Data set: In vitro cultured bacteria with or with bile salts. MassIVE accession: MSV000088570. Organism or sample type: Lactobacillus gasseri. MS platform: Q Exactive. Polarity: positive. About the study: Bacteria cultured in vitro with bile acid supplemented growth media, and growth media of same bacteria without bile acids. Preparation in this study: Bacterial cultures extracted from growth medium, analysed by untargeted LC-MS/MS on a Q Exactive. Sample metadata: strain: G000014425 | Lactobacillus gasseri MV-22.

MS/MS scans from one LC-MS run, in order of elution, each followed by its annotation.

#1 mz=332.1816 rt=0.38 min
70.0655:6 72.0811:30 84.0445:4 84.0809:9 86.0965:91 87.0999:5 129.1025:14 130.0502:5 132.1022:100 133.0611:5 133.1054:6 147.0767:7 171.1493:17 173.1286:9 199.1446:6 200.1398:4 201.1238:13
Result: C14H26N3O6+; most likely C14H25N3O6 as [M+H]+. No structure assigned. Confidence 1.00.
Fragment ions: 70.0655 C4H8N+ | 72.0811 C4H10N+ | 84.0445 C4H6NO+ | 84.0809 C5H10N+ | 86.0965 C5H12N+ | 129.1025 C6H13N2O+ | 130.0502 C5H8NO3+ | 132.1022 C6H14NO2+ | 133.0611 C4H9N2O3+ | 147.0767 C5H11N2O3+ | 171.1493 C9H19N2O+ | 173.1286 C8H17N2O2+ | 199.1446 C10H19N2O2+ | 200.1398 C9H18N3O2+ | 201.1238 C9H17N2O3+

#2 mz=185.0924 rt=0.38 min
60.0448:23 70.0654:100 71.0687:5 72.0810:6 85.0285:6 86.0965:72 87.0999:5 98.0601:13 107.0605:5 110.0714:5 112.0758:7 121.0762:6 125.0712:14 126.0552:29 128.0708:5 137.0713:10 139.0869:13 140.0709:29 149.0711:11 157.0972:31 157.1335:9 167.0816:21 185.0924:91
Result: Ion formula C8H13N2O3+; adduct and structure open. Confidence 0.98.
Possible structures for C8H12N2O3 [M+H]+ (probability): O=C1NC(CO)C(=O)N2CCCC12, p=0.33 | not listed, p=0.67
Fragment ions: 60.0448 C2H6NO+ | 70.0654 C4H8N+ | 72.0810 C4H10N+ | 85.0285 C4H5O2+ | 86.0965 C5H12N+ (C3HNO3 lost) | 98.0601 C5H8NO+ (C3H5NO2 lost) | 107.0605 C6H7N2+ (C2H6O3 lost) | 112.0758 C6H10NO+ (C2H3NO2 lost) | 121.0762 C7H9N2+ (CH2O2 + H2O lost) | 125.0712 C6H9N2O+ (C2H4O2 lost) | 126.0552 C6H8NO2+ (C2H5NO lost) | 128.0708 C6H10NO2+ (C2H3NO lost) | 137.0713 C7H9N2O+ (CH4O2 lost) | 139.0869 C7H11N2O+ (CH2O2 lost) | 140.0709 C7H10NO2+ (CH3NO lost) | 149.0711 C8H9N2O+ (2 H2O lost) | 157.0972 C7H13N2O2+ (CO lost) | 167.0816 C8H11N2O2+ (H2O lost) | 185.0924 precursor

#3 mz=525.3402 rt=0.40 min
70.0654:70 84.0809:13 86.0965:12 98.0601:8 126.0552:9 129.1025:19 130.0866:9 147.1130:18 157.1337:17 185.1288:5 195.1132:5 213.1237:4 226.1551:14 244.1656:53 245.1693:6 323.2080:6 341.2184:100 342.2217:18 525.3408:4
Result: C25H45N6O6+; most likely C25H44N6O6 as [M+H]+. No structure assigned. Likely class: Polypeptides. Confidence 0.98.
Possible structures for C25H44N6O6 [M+H]+ (probability): CCC(C)C(NC(=O)C(C)N)C(=O)N1CCCC1C(=O)N1CCCC1C(=O)NC(CCCCN)C(=O)O (in silico), p=0.15 | CC(C)CC(NC(=O)C(C)N)C(=O)N1CCCC1C(=O)N1CCCC1C(=O)NC(CCCCN)C(=O)O (in silico), p=0.09 | not listed, p=0.76
Fragment ions: 70.0654 C4H8N+ | 84.0809 C5H10N+ | 86.0965 C5H12N+ | 98.0601 C5H8NO+ | 126.0552 C6H8NO2+ | 129.1025 C6H13N2O+ | 130.0866 C6H12NO2+ | 147.1130 C6H15N2O2+ | 157.1337 C8H17N2O+ | 185.1288 C9H17N2O2+ | 195.1132 C10H15N2O2+ | 213.1237 C10H17N2O3+ | 226.1551 C11H20N3O2+ | 244.1656 C11H22N3O3+ | 323.2080 C16H27N4O3+ | 341.2184 C16H29N4O4+ | 525.3408 precursor

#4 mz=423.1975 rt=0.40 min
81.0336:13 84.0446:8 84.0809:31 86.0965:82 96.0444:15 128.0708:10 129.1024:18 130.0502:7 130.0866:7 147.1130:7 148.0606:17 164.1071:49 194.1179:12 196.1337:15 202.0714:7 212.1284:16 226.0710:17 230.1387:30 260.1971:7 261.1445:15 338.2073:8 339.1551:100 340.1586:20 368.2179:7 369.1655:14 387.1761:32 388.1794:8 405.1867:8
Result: C17H31N2O10+; most likely C17H30N2O10 as [M+H]+. No structure assigned. Likely class: Carboxylic acids and derivatives. Confidence 0.95.
Possible structures for C17H30N2O10 [M+H]+ (probability): N-Fructosyl isoleucylglutamate, CCC(C)C(NCC1(O)OCC(O)C(O)C1O)C(=O)NC(CCC(=O)O)C(=O)O, p=0.14 | CC(C)CC(NCC(=O)C(O)C(O)C(O)CO)C(=O)NC(CCC(=O)O)C(=O)O (in silico), p=0.10 | not listed, p=0.76
Fragment ions: 81.0336 C5H5O+ | 84.0446 C4H6NO+ | 84.0809 C5H10N+ | 86.0965 C5H12N+ | 96.0444 C5H6NO+ | 128.0708 C6H10NO2+ | 129.1024 C6H13N2O+ | 130.0502 C5H8NO3+ | 130.0866 C6H12NO2+ | 147.1130 C6H15N2O2+ | 148.0606 C5H10NO4+ | 164.1071 C10H14NO+ | 194.1179 C11H16NO2+ | 196.1337 C11H18NO2+ | 202.0714 C8H12NO5+ | 212.1284 C11H18NO3+ | 226.0710 C10H12NO5+ | 230.1387 C11H20NO4+ | 261.1445 C11H21N2O5+ | 339.1551 C16H23N2O6+ (CH8O4 lost) | 369.1655 C17H25N2O7+ (3 H2O lost) | 387.1761 C17H27N2O8+ (2 H2O lost) | 405.1867 C17H29N2O9+ (H2O lost)

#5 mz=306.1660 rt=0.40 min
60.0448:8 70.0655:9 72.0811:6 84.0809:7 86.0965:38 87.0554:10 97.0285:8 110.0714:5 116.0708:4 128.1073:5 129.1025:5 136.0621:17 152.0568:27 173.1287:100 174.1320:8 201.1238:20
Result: C12H24N3O6+; most likely C12H23N3O6 as [M+H]+. No structure assigned. Confidence 0.98.
Fragment ions: 60.0448 C2H6NO+ | 70.0655 C4H8N+ | 72.0811 C4H10N+ | 84.0809 C5H10N+ | 86.0965 C5H12N+ | 87.0554 C3H7N2O+ | 97.0285 C5H5O2+ | 110.0714 C5H8N3+ | 116.0708 C5H10NO2+ | 128.1073 C7H14NO+ | 129.1025 C6H13N2O+ | 173.1287 C8H17N2O2+ | 201.1238 C9H17N2O3+

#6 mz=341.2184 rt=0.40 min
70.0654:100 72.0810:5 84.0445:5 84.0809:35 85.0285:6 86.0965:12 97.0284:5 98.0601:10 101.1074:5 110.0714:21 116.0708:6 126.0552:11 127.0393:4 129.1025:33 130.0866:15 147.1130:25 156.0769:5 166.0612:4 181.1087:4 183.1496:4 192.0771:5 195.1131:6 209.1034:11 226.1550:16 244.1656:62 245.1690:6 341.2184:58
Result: [M+H]+, C16H28N4O4, NCCCCC(NC(=O)C1CCCN1C(=O)C1CCCN1)C(=O)O, prolylprolyllysine [level 2]. Compound class: Polypeptides. May be an in-source fragment of 3.
Fragment ions: 70.0654 C4H8N+ pyrrolinium (proline/pyrrolidine immonium) | 72.0810 C4H10N+ | 84.0445 C4H6NO+ | 84.0809 C5H10N+ | 85.0285 C4H5O2+ | 86.0965 C5H12N+ | 97.0284 C5H5O2+ | 98.0601 C5H8NO+ | 101.1074 C5H13N2+ | 110.0714 C5H8N3+ | 116.0708 C5H10NO2+ | 126.0552 C6H8NO2+ | 127.0393 C6H7O3+ | 129.1025 C6H13N2O+ | 130.0866 C6H12NO2+ | 147.1130 C6H15N2O2+ | 156.0769 C6H10N3O2+ | 195.1131 C10H15N2O2+ | 209.1034 C9H13N4O2+ | 226.1550 C11H20N3O2+ | 244.1656 C11H22N3O3+ (C5H7NO lost) | 341.2184 precursor

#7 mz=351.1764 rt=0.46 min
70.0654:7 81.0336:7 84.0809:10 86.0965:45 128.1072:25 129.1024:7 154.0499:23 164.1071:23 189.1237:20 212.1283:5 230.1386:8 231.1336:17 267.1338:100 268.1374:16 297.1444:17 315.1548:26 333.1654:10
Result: C14H27N2O8+; most likely C14H26N2O8 as [M+H]+. No structure assigned. Likely class: Carboxylic acids and derivatives. Confidence 0.98.
Possible structures for C14H26N2O8 [M+H]+ (probability): CC(C)CC(NCC(=O)C(O)C(O)C(O)CO)C(=O)NCC(=O)O (in silico), p=0.10 | CC(C)CC(NC(C=O)C(O)C(O)C(O)CO)C(=O)NCC(=O)O (in silico), p=0.03 | not listed, p=0.87
Fragment ions: 70.0654 C4H8N+ | 81.0336 C5H5O+ | 84.0809 C5H10N+ | 86.0965 C5H12N+ | 128.1072 C7H14NO+ | 129.1024 C6H13N2O+ | 154.0499 C7H8NO3+ | 164.1071 C10H14NO+ | 189.1237 C8H17N2O3+ | 212.1283 C11H18NO3+ | 230.1386 C11H20NO4+ | 231.1336 C10H19N2O4+ | 267.1338 C13H19N2O4+ (CH8O4 lost) | 297.1444 C14H21N2O5+ (3 H2O lost) | 315.1548 C14H23N2O6+ (2 H2O lost) | 333.1654 C14H25N2O7+ (H2O lost)

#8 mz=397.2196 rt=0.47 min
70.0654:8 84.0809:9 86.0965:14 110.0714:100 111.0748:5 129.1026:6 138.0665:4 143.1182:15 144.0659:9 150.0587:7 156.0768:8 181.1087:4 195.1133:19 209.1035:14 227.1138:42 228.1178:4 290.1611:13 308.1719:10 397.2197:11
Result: C17H29N6O5+; most likely C17H28N6O5 as [M+H]+. No structure assigned. Likely class: Polypeptides. Confidence 0.95.
Possible structures for C17H28N6O5 [M+H]+ (probability): CC(C)CC(NC(=O)CN)C(=O)NC(Cc1cnc[nH]1)C(=O)NC(C)C(=O)O (in silico), p=0.12 | CCC(C)C(NC(=O)CN)C(=O)NC(Cc1cnc[nH]1)C(=O)NC(C)C(=O)O (in silico), p=0.10 | not listed, p=0.78
Fragment ions: 70.0654 C4H8N+ | 84.0809 C5H10N+ | 86.0965 C5H12N+ | 110.0714 C5H8N3+ | 129.1026 C6H13N2O+ | 138.0665 C6H8N3O+ | 143.1182 C7H15N2O+ | 144.0659 C6H10NO3+ | 156.0768 C6H10N3O2+ | 181.1087 C8H13N4O+ | 195.1133 C10H15N2O2+ | 209.1035 C9H13N4O2+ | 227.1138 C9H15N4O3+ | 290.1611 C14H20N5O2+ | 308.1719 C14H22N5O3+ (C3H7NO2 lost) | 397.2197 precursor
